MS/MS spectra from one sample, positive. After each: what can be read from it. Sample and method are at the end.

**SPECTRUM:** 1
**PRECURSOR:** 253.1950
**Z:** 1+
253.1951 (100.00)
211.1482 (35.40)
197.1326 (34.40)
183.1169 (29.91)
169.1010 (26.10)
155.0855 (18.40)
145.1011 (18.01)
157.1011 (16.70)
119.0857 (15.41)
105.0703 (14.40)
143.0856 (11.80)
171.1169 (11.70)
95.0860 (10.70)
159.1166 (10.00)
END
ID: The ion is C19H25+. (p = 1.00). Energy setting: 27.5.
Peaks: m/z 95.0860 C7H11+; m/z 105.0703 C8H9+; m/z 119.0857 C9H11+; m/z 143.0856 C11H11+; m/z 145.1011 C11H13+; m/z 155.0855 C12H11+; m/z 157.1011 C12H13+; m/z 159.1166 C12H15+; m/z 169.1010 C13H13+; m/z 171.1169 C13H15+; m/z 183.1169 C14H15+; m/z 197.1326 C15H17+; m/z 211.1482 C16H19+; m/z 253.1951 C19H25+ precursor

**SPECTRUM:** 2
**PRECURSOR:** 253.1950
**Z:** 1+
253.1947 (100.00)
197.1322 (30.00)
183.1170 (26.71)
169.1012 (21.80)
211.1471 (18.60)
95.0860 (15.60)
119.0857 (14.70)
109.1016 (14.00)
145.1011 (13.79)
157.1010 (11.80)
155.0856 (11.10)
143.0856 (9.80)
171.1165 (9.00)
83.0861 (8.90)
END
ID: The ion is C19H25+. (p = 1.00). Energy setting: 27.5.
Peaks: m/z 83.0861 C6H11+; m/z 95.0860 C7H11+; m/z 109.1016 C8H13+; m/z 119.0857 C9H11+; m/z 143.0856 C11H11+; m/z 145.1011 C11H13+; m/z 155.0856 C12H11+; m/z 157.1010 C12H13+; m/z 169.1012 C13H13+; m/z 171.1165 C13H15+; m/z 183.1170 C14H15+; m/z 197.1322 C15H17+; m/z 253.1947 C19H25+ precursor

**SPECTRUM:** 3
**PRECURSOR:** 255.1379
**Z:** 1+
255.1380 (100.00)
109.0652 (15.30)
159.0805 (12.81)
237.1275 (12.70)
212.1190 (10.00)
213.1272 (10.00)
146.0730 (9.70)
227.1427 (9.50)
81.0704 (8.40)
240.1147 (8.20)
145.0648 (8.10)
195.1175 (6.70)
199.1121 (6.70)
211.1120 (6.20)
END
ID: The ion is C17H19O2+. (p = 0.98). Energy setting: 27.5.
Peaks: m/z 81.0704 C6H9+; m/z 109.0652 C7H9O+; m/z 145.0648 C10H9O+; m/z 146.0730 C10H10O+•; m/z 159.0805 C11H11O+; m/z 195.1175 C15H15+; m/z 199.1121 C14H15O+; m/z 211.1120 C15H15O+; m/z 212.1190 C15H16O+•; m/z 213.1272 C15H17O+; m/z 227.1427 C16H19O+; m/z 237.1275 C17H17O+; m/z 240.1147 C16H16O2+•; m/z 255.1380 C17H19O2+ precursor

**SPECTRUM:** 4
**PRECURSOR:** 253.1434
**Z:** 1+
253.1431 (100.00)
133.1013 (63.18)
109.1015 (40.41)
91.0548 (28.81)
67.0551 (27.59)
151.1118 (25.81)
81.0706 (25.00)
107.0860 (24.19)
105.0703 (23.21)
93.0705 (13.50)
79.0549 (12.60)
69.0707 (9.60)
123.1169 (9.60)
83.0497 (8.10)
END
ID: The ion is C14H21O4+. (p = 0.99). Energy setting: 27.5.
Peaks: m/z 67.0551 C5H7+; m/z 69.0707 C5H9+; m/z 79.0549 C6H7+; m/z 81.0706 C6H9+; m/z 83.0497 C5H7O+; m/z 91.0548 C7H7+; m/z 93.0705 C7H9+; m/z 105.0703 C8H9+; m/z 107.0860 C8H11+; m/z 109.1015 C8H13+; m/z 123.1169 C9H15+; m/z 133.1013 C10H13+; m/z 151.1118 C10H15O+; m/z 253.1431 C14H21O4+ precursor

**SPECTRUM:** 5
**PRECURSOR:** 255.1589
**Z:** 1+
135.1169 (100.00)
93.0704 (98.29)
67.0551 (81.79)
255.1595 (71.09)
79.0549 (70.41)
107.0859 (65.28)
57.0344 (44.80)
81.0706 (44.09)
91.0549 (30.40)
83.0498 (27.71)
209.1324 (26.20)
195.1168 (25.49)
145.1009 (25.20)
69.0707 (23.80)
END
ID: The ion is C14H23O4+. (p = 0.99). Energy setting: 27.5.
Peaks: m/z 57.0344 C3H5O+; m/z 67.0551 C5H7+; m/z 69.0707 C5H9+; m/z 79.0549 C6H7+; m/z 81.0706 C6H9+; m/z 83.0498 C5H7O+; m/z 91.0549 C7H7+; m/z 93.0704 C7H9+; m/z 107.0859 C8H11+; m/z 135.1169 C10H15+; m/z 145.1009 C11H13+; m/z 255.1595 C14H23O4+ precursor

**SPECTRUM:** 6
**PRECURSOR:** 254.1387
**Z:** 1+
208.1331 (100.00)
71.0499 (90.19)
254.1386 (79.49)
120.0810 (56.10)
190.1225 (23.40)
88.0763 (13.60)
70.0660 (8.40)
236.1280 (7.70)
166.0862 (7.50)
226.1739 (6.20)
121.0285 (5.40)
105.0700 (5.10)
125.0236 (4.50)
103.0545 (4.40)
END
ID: Ion C13H20NO4+, likely [M+H]+ of C13H19NO4; structure open. (p = 0.95). Energy setting: 27.5.
Peaks: m/z 70.0660 C4H8N+; m/z 71.0499 C4H7O+; m/z 88.0763 C4H10NO+; m/z 103.0545 C8H7+; m/z 105.0700 C8H9+; m/z 120.0810 C8H10N+; m/z 121.0285 C7H5O2+; m/z 125.0236 C6H5O3+; m/z 166.0862 C9H12NO2+; m/z 190.1225 C12H16NO+; m/z 208.1331 C12H18NO2+; m/z 236.1280 C13H18NO3+; m/z 254.1386 C13H20NO4+ precursor

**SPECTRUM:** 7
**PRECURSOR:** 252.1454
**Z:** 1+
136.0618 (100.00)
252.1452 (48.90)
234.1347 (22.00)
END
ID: Ion C11H18N5O2+, likely [M+H]+ of C11H17N5O2; structure open. (p = 0.87). Energy setting: 27.5.
Peaks: m/z 136.0618 C5H6N5+; m/z 234.1347 C11H16N5O+; m/z 252.1452 C11H18N5O2+ precursor

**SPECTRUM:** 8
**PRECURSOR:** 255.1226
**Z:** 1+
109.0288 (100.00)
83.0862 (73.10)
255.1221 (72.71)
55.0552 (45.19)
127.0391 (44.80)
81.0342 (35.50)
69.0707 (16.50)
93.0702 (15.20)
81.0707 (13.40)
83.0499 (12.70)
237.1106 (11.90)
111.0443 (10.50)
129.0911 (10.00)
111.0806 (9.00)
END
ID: Ion C13H19O5+, likely [M+H]+ of C13H18O5; structure open. (p = 0.91). Energy setting: 27.5.
Peaks: m/z 55.0552 C4H7+; m/z 69.0707 C5H9+; m/z 81.0342 C5H5O+; m/z 81.0707 C6H9+; m/z 83.0499 C5H7O+; m/z 83.0862 C6H11+; m/z 93.0702 C7H9+; m/z 109.0288 C6H5O2+; m/z 111.0443 C6H7O2+; m/z 111.0806 C7H11O+; m/z 127.0391 C6H7O3+; m/z 129.0911 C7H13O2+; m/z 255.1221 C13H19O5+ precursor

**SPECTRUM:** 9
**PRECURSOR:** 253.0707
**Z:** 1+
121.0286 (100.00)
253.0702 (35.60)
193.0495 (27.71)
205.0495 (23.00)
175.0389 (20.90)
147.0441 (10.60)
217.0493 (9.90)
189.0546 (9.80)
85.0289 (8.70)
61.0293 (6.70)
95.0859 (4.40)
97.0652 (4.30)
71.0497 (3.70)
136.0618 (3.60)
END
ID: The ion is C12H13O6+. (p = 0.98). Energy setting: 27.5.
Peaks: m/z 61.0293 C2H5O2+; m/z 85.0289 C4H5O2+; m/z 97.0652 C6H9O+; m/z 121.0286 C7H5O2+; m/z 147.0441 C9H7O2+; m/z 175.0389 C10H7O3+; m/z 189.0546 C11H9O3+; m/z 193.0495 C10H9O4+; m/z 205.0495 C11H9O4+; m/z 217.0493 C12H9O4+; m/z 253.0702 C12H13O6+ precursor

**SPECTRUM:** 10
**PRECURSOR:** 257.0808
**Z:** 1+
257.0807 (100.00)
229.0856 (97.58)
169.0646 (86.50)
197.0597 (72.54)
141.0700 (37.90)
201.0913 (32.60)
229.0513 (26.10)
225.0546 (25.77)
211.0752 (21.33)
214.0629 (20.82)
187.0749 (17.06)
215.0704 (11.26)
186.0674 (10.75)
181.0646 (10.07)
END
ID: The ion is C15H13O4+. (p = 1.00). Energy setting: 27.5.
Peaks: m/z 141.0700 C11H9+; m/z 169.0646 C12H9O+; m/z 181.0646 C13H9O+; m/z 186.0674 C12H10O2+•; m/z 187.0749 C12H11O2+; m/z 197.0597 C13H9O2+; m/z 201.0913 C13H13O2+; m/z 211.0752 C14H11O2+; m/z 214.0629 C13H10O3+•; m/z 215.0704 C13H11O3+; m/z 225.0546 C14H9O3+; m/z 229.0856 C14H13O3+; m/z 257.0807 C15H13O4+ precursor

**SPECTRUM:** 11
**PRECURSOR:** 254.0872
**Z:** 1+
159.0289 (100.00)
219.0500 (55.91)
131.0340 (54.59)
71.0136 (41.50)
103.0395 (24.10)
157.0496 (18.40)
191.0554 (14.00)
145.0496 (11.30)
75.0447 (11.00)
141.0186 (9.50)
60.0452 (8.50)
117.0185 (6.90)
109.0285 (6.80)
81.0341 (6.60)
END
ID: Ion C8H16NO8+, likely [M+NH4]+ of C8H12O8; structure open. (p = 0.96). Energy setting: 27.5.
Structure candidates for C8H12O8 [M+NH4]+, most likely first: COC(=O)C(O)C(O)(CC(=O)O)C(=O)OC (0.11); COC(=O)C1OC(O)C(O)OC1C(=O)OC (in silico) (0.04); none of these (0.85)
Peaks: m/z 71.0136 C3H3O2+; m/z 75.0447 C3H7O2+; m/z 81.0341 C5H5O+; m/z 103.0395 C4H7O3+; m/z 109.0285 C6H5O2+; m/z 117.0185 C4H5O4+; m/z 131.0340 C5H7O4+; m/z 141.0186 C6H5O4+; m/z 145.0496 C6H9O4+; m/z 157.0496 C7H9O4+; m/z 159.0289 C6H7O5+; m/z 191.0554 C7H11O6+; m/z 219.0500 C8H11O7+

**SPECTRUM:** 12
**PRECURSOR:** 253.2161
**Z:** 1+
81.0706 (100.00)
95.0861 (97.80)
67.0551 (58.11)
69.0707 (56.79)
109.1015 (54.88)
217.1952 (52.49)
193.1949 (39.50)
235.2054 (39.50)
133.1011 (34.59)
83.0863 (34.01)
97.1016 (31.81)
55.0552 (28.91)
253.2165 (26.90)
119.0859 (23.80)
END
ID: The ion is C16H29O2+. (p = 1.00). Energy setting: 27.5.
Peaks: m/z 55.0552 C4H7+; m/z 67.0551 C5H7+; m/z 69.0707 C5H9+; m/z 81.0706 C6H9+; m/z 83.0863 C6H11+; m/z 95.0861 C7H11+; m/z 97.1016 C7H13+; m/z 109.1015 C8H13+; m/z 119.0859 C9H11+; m/z 133.1011 C10H13+; m/z 193.1949 C14H25+; m/z 217.1952 C16H25+; m/z 235.2054 C16H27O+; m/z 253.2165 C16H29O2+ precursor

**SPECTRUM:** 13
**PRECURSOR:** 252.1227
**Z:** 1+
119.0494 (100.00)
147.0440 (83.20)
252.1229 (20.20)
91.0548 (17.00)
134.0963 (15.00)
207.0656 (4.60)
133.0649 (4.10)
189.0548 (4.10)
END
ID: The ion is C13H18NO4+. (p = 0.99). Energy setting: 27.5.
Peaks: m/z 91.0548 C7H7+; m/z 119.0494 C8H7O+; m/z 133.0649 C9H9O+; m/z 147.0440 C9H7O2+; m/z 189.0548 C11H9O3+; m/z 207.0656 C11H11O4+; m/z 252.1229 C13H18NO4+ precursor

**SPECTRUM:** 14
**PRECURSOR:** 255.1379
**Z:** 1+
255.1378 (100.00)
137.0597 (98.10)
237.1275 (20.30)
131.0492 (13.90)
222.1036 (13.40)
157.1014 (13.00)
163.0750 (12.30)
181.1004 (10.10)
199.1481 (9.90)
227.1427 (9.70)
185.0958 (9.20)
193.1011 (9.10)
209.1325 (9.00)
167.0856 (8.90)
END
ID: The ion is C17H19O2+. (p = 0.99). Energy setting: 27.5.
Peaks: m/z 131.0492 C9H7O+; m/z 137.0597 C8H9O2+; m/z 157.1014 C12H13+; m/z 163.0750 C10H11O2+; m/z 167.0856 C13H11+; m/z 181.1004 C14H13+; m/z 185.0958 C13H13O+; m/z 193.1011 C15H13+; m/z 199.1481 C15H19+; m/z 209.1325 C16H17+; m/z 222.1036 C16H14O+•; m/z 227.1427 C16H19O+; m/z 237.1275 C17H17O+; m/z 255.1378 C17H19O2+ precursor

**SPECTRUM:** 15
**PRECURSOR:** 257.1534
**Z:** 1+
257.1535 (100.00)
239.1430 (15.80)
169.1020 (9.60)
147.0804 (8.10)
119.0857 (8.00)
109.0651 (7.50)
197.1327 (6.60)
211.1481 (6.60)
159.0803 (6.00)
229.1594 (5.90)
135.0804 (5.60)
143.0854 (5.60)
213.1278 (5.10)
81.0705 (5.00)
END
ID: The ion is C17H21O2+. (p = 0.99). Energy setting: 27.5.
Peaks: m/z 81.0705 C6H9+; m/z 109.0651 C7H9O+; m/z 119.0857 C9H11+; m/z 135.0804 C9H11O+; m/z 143.0854 C11H11+; m/z 147.0804 C10H11O+; m/z 159.0803 C11H11O+; m/z 169.1020 C13H13+; m/z 197.1327 C15H17+; m/z 211.1481 C16H19+; m/z 213.1278 C15H17O+; m/z 229.1594 C16H21O+; m/z 239.1430 C17H19O+; m/z 257.1535 C17H21O2+ precursor

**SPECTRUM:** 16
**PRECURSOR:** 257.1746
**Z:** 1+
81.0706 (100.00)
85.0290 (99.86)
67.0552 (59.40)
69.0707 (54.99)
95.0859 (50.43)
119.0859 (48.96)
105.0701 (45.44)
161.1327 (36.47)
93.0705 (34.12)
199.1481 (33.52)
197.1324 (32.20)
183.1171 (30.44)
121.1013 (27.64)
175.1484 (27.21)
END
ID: The ion is C14H25O4+. (p = 1.00). Energy setting: 27.5.
Peaks: m/z 67.0552 C5H7+; m/z 69.0707 C5H9+; m/z 81.0706 C6H9+; m/z 85.0290 C4H5O2+; m/z 93.0705 C7H9+; m/z 95.0859 C7H11+; m/z 105.0701 C8H9+; m/z 119.0859 C9H11+; m/z 121.1013 C9H13+; m/z 161.1327 C12H17+; m/z 175.1484 C13H19+

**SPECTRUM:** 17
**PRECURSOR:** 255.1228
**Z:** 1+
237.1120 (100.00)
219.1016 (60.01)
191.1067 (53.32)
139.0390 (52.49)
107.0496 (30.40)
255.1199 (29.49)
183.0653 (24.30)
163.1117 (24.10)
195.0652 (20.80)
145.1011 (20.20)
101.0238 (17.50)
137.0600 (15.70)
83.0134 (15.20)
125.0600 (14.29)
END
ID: Ion C13H19O5+, likely [M+H]+ of C13H18O5; structure open. (p = 0.94). Energy setting: 27.5.
Peaks: m/z 83.0134 C4H3O2+; m/z 101.0238 C4H5O3+; m/z 107.0496 C7H7O+; m/z 125.0600 C7H9O2+; m/z 137.0600 C8H9O2+; m/z 139.0390 C7H7O3+; m/z 145.1011 C11H13+; m/z 163.1117 C11H15O+; m/z 183.0653 C9H11O4+; m/z 191.1067 C12H15O2+; m/z 195.0652 C10H11O4+; m/z 219.1016 C13H15O3+; m/z 237.1120 C13H17O4+; m/z 255.1199 C13H19O5+ precursor

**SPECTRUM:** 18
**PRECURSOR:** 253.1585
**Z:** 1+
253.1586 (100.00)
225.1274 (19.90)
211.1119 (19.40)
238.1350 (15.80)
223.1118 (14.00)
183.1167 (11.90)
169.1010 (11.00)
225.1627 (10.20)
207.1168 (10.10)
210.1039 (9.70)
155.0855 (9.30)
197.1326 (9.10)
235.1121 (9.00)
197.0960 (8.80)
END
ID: The ion is C18H21O+. (p = 1.00). Energy setting: 27.5.
Peaks: m/z 155.0855 C12H11+; m/z 169.1010 C13H13+; m/z 183.1167 C14H15+; m/z 197.0960 C14H13O+; m/z 197.1326 C15H17+; m/z 207.1168 C16H15+; m/z 210.1039 C15H14O+•; m/z 211.1119 C15H15O+; m/z 223.1118 C16H15O+; m/z 225.1274 C16H17O+; m/z 238.1350 C17H18O+•; m/z 253.1586 C18H21O+ precursor

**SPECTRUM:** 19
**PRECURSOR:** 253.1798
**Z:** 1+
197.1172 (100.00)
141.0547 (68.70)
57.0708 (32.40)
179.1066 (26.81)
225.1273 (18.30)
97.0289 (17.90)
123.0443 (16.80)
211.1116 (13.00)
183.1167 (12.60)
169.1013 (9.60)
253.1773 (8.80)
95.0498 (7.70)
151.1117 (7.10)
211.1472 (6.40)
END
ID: Ion C15H25O3+, likely [M+H]+ of C15H24O3; structure open. (p = 0.92). Energy setting: 27.5.
Structure candidates for C15H24O3 [M+H]+, most likely first: 5,7-ditert-butyl-8-oxabicyclo[3.2.1]octane-3,6-dione, CC(C)(C)C1C(=O)C2(C(C)(C)C)CC(=O)CC1O2 (0.09); CC(C)(C)CC(=O)C=CC=CC(=O)OC(C)(C)C (in silico) (0.04); none of these (0.87)
Peaks: m/z 57.0708 C4H9+; m/z 95.0498 C6H7O+; m/z 97.0289 C5H5O2+; m/z 123.0443 C7H7O2+; m/z 141.0547 C7H9O3+; m/z 151.1117 C10H15O+; m/z 169.1013 C13H13+; m/z 179.1066 C11H15O2+; m/z 183.1167 C14H15+; m/z 197.1172 C11H17O3+; m/z 253.1773 C15H25O3+ precursor

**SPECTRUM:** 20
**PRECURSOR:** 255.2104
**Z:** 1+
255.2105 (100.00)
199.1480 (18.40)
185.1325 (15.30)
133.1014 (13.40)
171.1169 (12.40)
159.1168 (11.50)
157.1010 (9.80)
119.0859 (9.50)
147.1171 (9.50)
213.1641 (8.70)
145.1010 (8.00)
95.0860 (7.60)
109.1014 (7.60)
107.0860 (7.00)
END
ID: The ion is C19H27+. (p = 0.99). Energy setting: 27.5.
Peaks: m/z 95.0860 C7H11+; m/z 107.0860 C8H11+; m/z 109.1014 C8H13+; m/z 119.0859 C9H11+; m/z 133.1014 C10H13+; m/z 145.1010 C11H13+; m/z 147.1171 C11H15+; m/z 157.1010 C12H13+; m/z 159.1168 C12H15+; m/z 171.1169 C13H15+; m/z 185.1325 C14H17+; m/z 199.1480 C15H19+; m/z 213.1641 C16H21+; m/z 255.2105 C19H27+ precursor

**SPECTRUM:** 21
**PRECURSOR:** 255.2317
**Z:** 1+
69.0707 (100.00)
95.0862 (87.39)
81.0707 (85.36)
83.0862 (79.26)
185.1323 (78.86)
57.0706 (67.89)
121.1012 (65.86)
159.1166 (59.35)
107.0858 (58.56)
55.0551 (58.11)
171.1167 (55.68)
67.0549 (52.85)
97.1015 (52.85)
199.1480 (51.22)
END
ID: The ion is C16H31O2+. (p = 1.00). Energy setting: 27.5.
Peaks: m/z 55.0551 C4H7+; m/z 57.0706 C4H9+; m/z 67.0549 C5H7+; m/z 69.0707 C5H9+; m/z 81.0707 C6H9+; m/z 83.0862 C6H11+; m/z 95.0862 C7H11+; m/z 97.1015 C7H13+; m/z 107.0858 C8H11+; m/z 121.1012 C9H13+

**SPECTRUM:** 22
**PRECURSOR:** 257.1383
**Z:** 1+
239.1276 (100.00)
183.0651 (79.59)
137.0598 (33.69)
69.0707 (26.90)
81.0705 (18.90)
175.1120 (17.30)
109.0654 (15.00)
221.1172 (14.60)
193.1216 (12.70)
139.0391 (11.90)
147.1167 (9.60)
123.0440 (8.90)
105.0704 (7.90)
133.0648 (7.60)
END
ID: Ion C13H21O5+, likely [M+H]+ of C13H20O5; structure open. (p = 0.87). Energy setting: 27.5.
Peaks: m/z 69.0707 C5H9+; m/z 81.0705 C6H9+; m/z 105.0704 C8H9+; m/z 109.0654 C7H9O+; m/z 123.0440 C7H7O2+; m/z 133.0648 C9H9O+; m/z 137.0598 C8H9O2+; m/z 139.0391 C7H7O3+; m/z 147.1167 C11H15+; m/z 175.1120 C12H15O+; m/z 183.0651 C9H11O4+; m/z 193.1216 C12H17O2+; m/z 221.1172 C13H17O3+; m/z 239.1276 C13H19O4+

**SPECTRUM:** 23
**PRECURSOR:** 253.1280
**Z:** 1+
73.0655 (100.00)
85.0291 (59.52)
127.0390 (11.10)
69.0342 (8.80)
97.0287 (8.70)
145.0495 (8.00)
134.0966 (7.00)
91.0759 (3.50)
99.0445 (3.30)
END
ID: Ion C10H21O7+, likely [M+H]+ of C10H20O7; structure open. (p = 0.97). Energy setting: 27.5.
Peaks: m/z 69.0342 C4H5O+; m/z 73.0655 C4H9O+; m/z 85.0291 C4H5O2+; m/z 97.0287 C5H5O2+; m/z 127.0390 C6H7O3+

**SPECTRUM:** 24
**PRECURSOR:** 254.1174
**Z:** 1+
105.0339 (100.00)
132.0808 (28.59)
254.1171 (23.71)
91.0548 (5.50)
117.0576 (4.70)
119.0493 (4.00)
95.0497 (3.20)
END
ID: Ion C16H16NO2+, likely [M+H]+ of C16H15NO2; structure open. (p = 0.95). Energy setting: 27.5.
Peaks: m/z 91.0548 C7H7+; m/z 105.0339 C7H5O+; m/z 119.0493 C8H7O+; m/z 132.0808 C9H10N+; m/z 254.1171 C16H16NO2+ precursor

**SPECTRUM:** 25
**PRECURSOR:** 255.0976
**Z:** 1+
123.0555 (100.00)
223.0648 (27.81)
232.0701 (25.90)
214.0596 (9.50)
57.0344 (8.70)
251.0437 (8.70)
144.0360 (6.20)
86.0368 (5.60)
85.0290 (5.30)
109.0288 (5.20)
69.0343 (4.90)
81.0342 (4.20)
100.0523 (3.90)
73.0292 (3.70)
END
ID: The ion is C11H15N2O5+. (p = 0.99). Energy setting: 27.5.
Peaks: m/z 57.0344 C3H5O+; m/z 69.0343 C4H5O+; m/z 81.0342 C5H5O+; m/z 85.0290 C4H5O2+; m/z 109.0288 C6H5O2+; m/z 123.0555 C6H7N2O+

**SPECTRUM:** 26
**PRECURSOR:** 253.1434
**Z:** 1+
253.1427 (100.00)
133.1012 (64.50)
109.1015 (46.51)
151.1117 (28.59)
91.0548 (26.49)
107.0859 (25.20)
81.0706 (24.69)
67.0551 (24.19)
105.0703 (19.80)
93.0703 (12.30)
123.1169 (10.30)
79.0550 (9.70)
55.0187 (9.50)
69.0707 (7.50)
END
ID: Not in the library, but it fragments like Jasmonic acid (CCC=CCC1C(=O)CCC1CC(=O)O) offset by +42.0106 = +C2H2O. Formula C14H20O4, [M+H]+. Treat the relationship as a lead only. Energy setting: 27.5.
Peaks: m/z 55.0187 C3H3O+; m/z 67.0551 C5H7+; m/z 69.0707 C5H9+; m/z 79.0550 C6H7+; m/z 81.0706 C6H9+; m/z 91.0548 C7H7+; m/z 93.0703 C7H9+; m/z 105.0703 C8H9+; m/z 107.0859 C8H11+; m/z 109.1015 C8H13+; m/z 123.1169 C9H15+; m/z 133.1012 C10H13+; m/z 151.1117 C10H15O+; m/z 253.1427 C14H21O4+ precursor

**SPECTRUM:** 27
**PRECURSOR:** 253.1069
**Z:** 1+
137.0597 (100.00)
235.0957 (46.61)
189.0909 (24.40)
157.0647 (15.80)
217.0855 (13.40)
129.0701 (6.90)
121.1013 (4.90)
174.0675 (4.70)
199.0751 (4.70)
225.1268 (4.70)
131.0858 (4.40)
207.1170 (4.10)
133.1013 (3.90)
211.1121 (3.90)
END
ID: Ion C13H17O5+, likely [M+H]+ of C13H16O5; structure open. (p = 0.97). Energy setting: 27.5.
Structure candidates for C13H16O5 [M+H]+, most likely first: COc1cc(CC2COC(=O)C2CO)ccc1O (0.15); 2,3-bis(hydroxymethyl)-7-hydroxy-6-methoxy-1-tetralone, COc1cc2c(cc1O)C(=O)C(CO)C(CO)C2 (0.08); COc1cc(CC2C(=O)OCC2CO)ccc1O (0.06); 6-(4-hydroxy-3-methoxyphenyl)-4-oxohexanoic acid, COc1cc(CCC(=O)CCC(=O)O)ccc1O (in silico) (0.03); none of these (0.68)
Peaks: m/z 121.1013 C9H13+; m/z 129.0701 C10H9+; m/z 131.0858 C10H11+; m/z 137.0597 C8H9O2+; m/z 157.0647 C11H9O+; m/z 189.0909 C12H13O2+; m/z 199.0751 C13H11O2+; m/z 217.0855 C13H13O3+

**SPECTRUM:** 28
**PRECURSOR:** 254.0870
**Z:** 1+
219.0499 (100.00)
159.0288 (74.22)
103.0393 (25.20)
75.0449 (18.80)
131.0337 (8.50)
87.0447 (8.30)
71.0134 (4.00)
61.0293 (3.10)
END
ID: Ion C8H16NO8+, likely [M+NH4]+ of C8H12O8; structure open. (p = 1.00). Energy setting: 27.5.
Structure candidates for C8H12O8 [M+NH4]+, most likely first: COC(=O)C(O)C(O)(C(=O)OC)C(=O)OC (in silico) (0.13); COC(=O)C(O)C(O)(CC(=O)O)C(=O)OC (0.09); none of these (0.78)
Peaks: m/z 71.0134 C3H3O2+; m/z 75.0449 C3H7O2+; m/z 87.0447 C4H7O2+; m/z 103.0393 C4H7O3+; m/z 131.0337 C5H7O4+; m/z 159.0288 C6H7O5+; m/z 219.0499 C8H11O7+

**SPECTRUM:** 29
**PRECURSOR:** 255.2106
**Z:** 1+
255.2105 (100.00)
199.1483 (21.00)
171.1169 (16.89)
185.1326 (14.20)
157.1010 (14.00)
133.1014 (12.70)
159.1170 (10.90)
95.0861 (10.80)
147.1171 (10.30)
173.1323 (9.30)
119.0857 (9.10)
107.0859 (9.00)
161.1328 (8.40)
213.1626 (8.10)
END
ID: The ion is C19H27+. (p = 0.99). Energy setting: 27.5.
Peaks: m/z 95.0861 C7H11+; m/z 107.0859 C8H11+; m/z 119.0857 C9H11+; m/z 133.1014 C10H13+; m/z 147.1171 C11H15+; m/z 157.1010 C12H13+; m/z 159.1170 C12H15+; m/z 161.1328 C12H17+; m/z 171.1169 C13H15+; m/z 173.1323 C13H17+; m/z 185.1326 C14H17+; m/z 199.1483 C15H19+; m/z 255.2105 C19H27+ precursor

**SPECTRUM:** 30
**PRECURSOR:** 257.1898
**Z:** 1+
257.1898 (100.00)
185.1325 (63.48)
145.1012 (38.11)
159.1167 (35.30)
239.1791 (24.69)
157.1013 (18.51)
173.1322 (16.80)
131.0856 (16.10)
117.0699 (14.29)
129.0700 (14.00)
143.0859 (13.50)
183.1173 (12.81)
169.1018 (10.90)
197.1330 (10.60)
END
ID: The ion is C18H25O+. (p = 1.00). Energy setting: 27.5.
Peaks: m/z 117.0699 C9H9+; m/z 129.0700 C10H9+; m/z 131.0856 C10H11+; m/z 143.0859 C11H11+; m/z 145.1012 C11H13+; m/z 157.1013 C12H13+; m/z 159.1167 C12H15+; m/z 169.1018 C13H13+; m/z 173.1322 C13H17+; m/z 183.1173 C14H15+; m/z 185.1325 C14H17+; m/z 197.1330 C15H17+; m/z 239.1791 C18H23+; m/z 257.1898 C18H25O+ precursor

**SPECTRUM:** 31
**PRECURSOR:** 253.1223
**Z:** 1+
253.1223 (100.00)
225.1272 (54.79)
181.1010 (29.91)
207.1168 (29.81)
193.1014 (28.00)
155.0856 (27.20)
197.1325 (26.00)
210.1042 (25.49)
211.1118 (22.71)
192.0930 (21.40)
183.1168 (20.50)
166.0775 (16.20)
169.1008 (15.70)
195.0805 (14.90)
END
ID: The ion is C17H17O2+. (p = 1.00). Energy setting: 27.5.
Peaks: m/z 155.0856 C12H11+; m/z 166.0775 C13H10+•; m/z 169.1008 C13H13+; m/z 181.1010 C14H13+; m/z 183.1168 C14H15+; m/z 192.0930 C15H12+•; m/z 193.1014 C15H13+; m/z 195.0805 C14H11O+; m/z 197.1325 C15H17+; m/z 207.1168 C16H15+; m/z 210.1042 C15H14O+•; m/z 211.1118 C15H15O+; m/z 225.1272 C16H17O+; m/z 253.1223 C17H17O2+ precursor

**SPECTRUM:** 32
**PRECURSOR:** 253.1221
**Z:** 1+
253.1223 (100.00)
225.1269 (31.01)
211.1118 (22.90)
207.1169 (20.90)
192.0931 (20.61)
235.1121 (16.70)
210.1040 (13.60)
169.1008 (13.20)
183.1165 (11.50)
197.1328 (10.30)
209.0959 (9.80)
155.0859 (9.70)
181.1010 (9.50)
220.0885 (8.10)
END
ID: The ion is C17H17O2+. (p = 1.00). Energy setting: 27.5.
Peaks: m/z 155.0859 C12H11+; m/z 169.1008 C13H13+; m/z 181.1010 C14H13+; m/z 183.1165 C14H15+; m/z 192.0931 C15H12+•; m/z 197.1328 C15H17+; m/z 207.1169 C16H15+; m/z 209.0959 C15H13O+; m/z 210.1040 C15H14O+•; m/z 211.1118 C15H15O+; m/z 220.0885 C16H12O+•; m/z 225.1269 C16H17O+; m/z 235.1121 C17H15O+; m/z 253.1223 C17H17O2+ precursor

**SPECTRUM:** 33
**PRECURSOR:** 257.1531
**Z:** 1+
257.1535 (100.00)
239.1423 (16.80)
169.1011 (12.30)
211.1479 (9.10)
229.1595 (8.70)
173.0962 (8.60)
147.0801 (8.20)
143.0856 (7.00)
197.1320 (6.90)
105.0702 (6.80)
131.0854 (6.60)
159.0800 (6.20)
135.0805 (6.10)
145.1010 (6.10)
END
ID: The ion is C17H21O2+. (p = 1.00). Energy setting: 27.5.
Peaks: m/z 105.0702 C8H9+; m/z 131.0854 C10H11+; m/z 135.0805 C9H11O+; m/z 143.0856 C11H11+; m/z 145.1010 C11H13+; m/z 147.0801 C10H11O+; m/z 159.0800 C11H11O+; m/z 169.1011 C13H13+; m/z 173.0962 C12H13O+; m/z 197.1320 C15H17+; m/z 211.1479 C16H19+; m/z 229.1595 C16H21O+; m/z 239.1423 C17H19O+; m/z 257.1535 C17H21O2+ precursor

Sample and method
Study organism: Taxus wallichiana var. chinensis
Instrument: Q Exactive
Study: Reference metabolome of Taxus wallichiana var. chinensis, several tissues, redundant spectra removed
